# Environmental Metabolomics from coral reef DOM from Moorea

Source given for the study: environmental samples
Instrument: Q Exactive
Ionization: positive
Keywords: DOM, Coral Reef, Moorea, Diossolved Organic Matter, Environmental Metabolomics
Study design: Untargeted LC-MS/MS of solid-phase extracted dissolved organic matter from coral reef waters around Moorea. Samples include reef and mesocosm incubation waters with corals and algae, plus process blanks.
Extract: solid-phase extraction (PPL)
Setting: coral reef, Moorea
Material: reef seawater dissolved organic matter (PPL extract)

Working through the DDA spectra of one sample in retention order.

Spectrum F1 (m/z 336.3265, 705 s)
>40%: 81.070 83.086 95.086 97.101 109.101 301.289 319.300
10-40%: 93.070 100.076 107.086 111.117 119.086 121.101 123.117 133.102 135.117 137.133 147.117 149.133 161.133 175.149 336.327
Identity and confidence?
Ion C22H42NO+, likely [M+H]+ of C22H41NO; structure open. Confidence 0.95.
Peak formulas, by exact mass: 336.327 = precursor | 319.300 = C22H39O+ (NH3 lost) | 301.289 = C22H37+ (H2O + NH3 lost) | 175.149 = C13H19+ | 161.133 = C12H17+ | 149.133 = C11H17+ | 147.117 = C11H15+ | 137.133 = C10H17+ | 135.117 = C10H15+ | 133.102 = C10H13+ | 123.117 = C9H15+ | 121.101 = C9H13+ | 119.086 = C9H11+ | 111.117 = C8H15+ | 109.101 = C8H13+ | 107.086 = C8H11+ | 100.076 = C5H10NO+ | 97.101 = C7H13+ | 95.086 = C7H11+ | 93.070 = C7H9+ | 83.086 = C6H11+ | 81.070 = C6H9+

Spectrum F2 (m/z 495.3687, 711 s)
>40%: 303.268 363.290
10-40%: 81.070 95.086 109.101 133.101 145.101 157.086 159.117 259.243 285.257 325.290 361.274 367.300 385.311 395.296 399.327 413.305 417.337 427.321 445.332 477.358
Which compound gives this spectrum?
Ion C29H51O6+, likely [M+H]+ of C29H50O6; structure open. Confidence 0.95.
Peak formulas, by exact mass: 477.358 = C29H49O5+ (H2O lost) | 445.332 = C28H45O4+ (CH6O2 lost) | 427.321 = C28H43O3+ (CH8O3 lost) | 417.337 = C27H45O3+ (C2H6O3 lost) | 413.305 = C27H41O3+ (C2H10O3 lost) | 399.327 = C27H43O2+ (C2H8O4 lost) | 395.296 = C27H39O2+ | 385.311 = C26H41O2+ | 367.300 = C26H39O+ | 363.290 = C23H39O3+ | 361.274 = C23H37O3+ | 303.268 = C21H35O+ | 285.257 = C21H33+ | 259.243 = C19H31+ | 159.117 = C12H15+ | 157.086 = C8H13O3+ | 145.101 = C11H13+ | 133.101 = C10H13+ | 109.101 = C8H13+ | 95.086 = C7H11+ | 81.070 = C6H9+

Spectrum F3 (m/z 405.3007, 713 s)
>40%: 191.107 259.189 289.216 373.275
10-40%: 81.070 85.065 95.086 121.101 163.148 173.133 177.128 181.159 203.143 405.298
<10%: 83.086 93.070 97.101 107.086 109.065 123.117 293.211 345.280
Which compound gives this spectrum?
Ion C25H41O4+, likely [M+H]+ of C25H40O4; structure open. Confidence 0.90.
Peak formulas, by exact mass: 405.298 = precursor | 373.275 = C24H37O3+ (CH4O lost) | 345.280 = C23H37O2+ (C2H4O2 lost) | 293.211 = C18H29O3+ | 289.216 = C19H29O2+ | 203.143 = C14H19O+ | 191.107 = C12H15O2+ | 181.159 = C12H21O+ | 177.128 = C12H17O+ | 173.133 = C13H17+ | 163.148 = C12H19+ | 123.117 = C9H15+ | 121.101 = C9H13+ | 109.065 = C7H9O+ | 107.086 = C8H11+ | 97.101 = C7H13+ | 95.086 = C7H11+ | 93.070 = C7H9+ | 85.065 = C5H9O+ | 83.086 = C6H11+ | 81.070 = C6H9+

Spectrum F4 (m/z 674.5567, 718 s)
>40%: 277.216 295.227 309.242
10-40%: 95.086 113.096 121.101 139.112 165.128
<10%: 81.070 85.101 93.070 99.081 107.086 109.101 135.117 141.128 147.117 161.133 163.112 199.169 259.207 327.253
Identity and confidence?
Composition C38H76NO8+; not identified further. Confidence 0.97.
Peak formulas, by exact mass: 327.253 = C19H35O4+ | 309.242 = C19H33O3+ | 295.227 = C18H31O3+ | 277.216 = C18H29O2+ | 259.207 = C18H27O+ | 199.169 = C12H23O2+ | 165.128 = C11H17O+ | 163.112 = C11H15O+ | 161.133 = C12H17+ | 147.117 = C11H15+ | 141.128 = C9H17O+ | 139.112 = C9H15O+ | 135.117 = C10H15+ | 121.101 = C9H13+ | 113.096 = C7H13O+ | 109.101 = C8H13+ | 107.086 = C8H11+ | 99.081 = C6H11O+ | 95.086 = C7H11+ | 93.070 = C7H9+ | 85.101 = C6H13+ | 81.070 = C6H9+

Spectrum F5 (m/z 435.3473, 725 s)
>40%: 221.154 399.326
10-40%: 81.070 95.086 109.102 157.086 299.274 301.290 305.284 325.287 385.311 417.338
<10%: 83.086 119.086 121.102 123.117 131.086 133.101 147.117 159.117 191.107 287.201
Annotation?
Composition C27H47O4+; not identified further. Confidence 1.00.
Peak formulas, by exact mass: 417.338 = C27H45O3+ (H2O lost) | 399.326 = C27H43O2+ (2 H2O lost) | 385.311 = C26H41O2+ (CH6O2 lost) | 305.284 = C21H37O+ | 301.290 = C22H37+ | 299.274 = C22H35+ | 221.154 = C14H21O2+ | 191.107 = C12H15O2+ | 159.117 = C12H15+ | 157.086 = C8H13O3+ | 147.117 = C11H15+ | 133.101 = C10H13+ | 131.086 = C10H11+ | 123.117 = C9H15+ | 121.102 = C9H13+ | 119.086 = C9H11+ | 109.102 = C8H13+ | 95.086 = C7H11+ | 83.086 = C6H11+ | 81.070 = C6H9+

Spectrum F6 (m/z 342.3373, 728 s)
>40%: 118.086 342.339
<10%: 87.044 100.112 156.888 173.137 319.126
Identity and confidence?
Composition C21H44NO2+; not identified further. Confidence 0.99.
Peak formulas, by exact mass: 342.339 = precursor | 118.086 = C5H12NO2+

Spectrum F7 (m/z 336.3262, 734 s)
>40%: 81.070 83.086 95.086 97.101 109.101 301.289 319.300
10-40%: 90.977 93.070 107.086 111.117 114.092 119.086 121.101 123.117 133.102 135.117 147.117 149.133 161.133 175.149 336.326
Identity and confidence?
Ion C22H42NO+, likely [M+H]+ of C22H41NO; structure open. Confidence 0.95.
Peak formulas, by exact mass: 336.326 = precursor | 319.300 = C22H39O+ (NH3 lost) | 301.289 = C22H37+ (H2O + NH3 lost) | 175.149 = C13H19+ | 161.133 = C12H17+ | 149.133 = C11H17+ | 147.117 = C11H15+ | 135.117 = C10H15+ | 133.102 = C10H13+ | 123.117 = C9H15+ | 121.101 = C9H13+ | 119.086 = C9H11+ | 114.092 = C6H12NO+ | 111.117 = C8H15+ | 109.101 = C8H13+ | 107.086 = C8H11+ | 97.101 = C7H13+ | 95.086 = C7H11+ | 93.070 = C7H9+ | 83.086 = C6H11+ | 81.070 = C6H9+

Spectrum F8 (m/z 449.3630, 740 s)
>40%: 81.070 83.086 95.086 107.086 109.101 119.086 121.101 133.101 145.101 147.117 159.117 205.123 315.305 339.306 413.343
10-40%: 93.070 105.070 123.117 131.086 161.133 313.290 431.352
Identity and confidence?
Composition C28H49O4+; not identified further. Confidence 0.99.
Peak formulas, by exact mass: 431.352 = C28H47O3+ (H2O lost) | 413.343 = C28H45O2+ (2 H2O lost) | 339.306 = C25H39+ | 315.305 = C23H39+ | 313.290 = C23H37+ | 205.123 = C13H17O2+ | 161.133 = C12H17+ | 159.117 = C12H15+ | 147.117 = C11H15+ | 145.101 = C11H13+ | 133.101 = C10H13+ | 131.086 = C10H11+ | 123.117 = C9H15+ | 121.101 = C9H13+ | 119.086 = C9H11+ | 109.101 = C8H13+ | 107.086 = C8H11+ | 105.070 = C8H9+ | 95.086 = C7H11+ | 93.070 = C7H9+ | 83.086 = C6H11+ | 81.070 = C6H9+
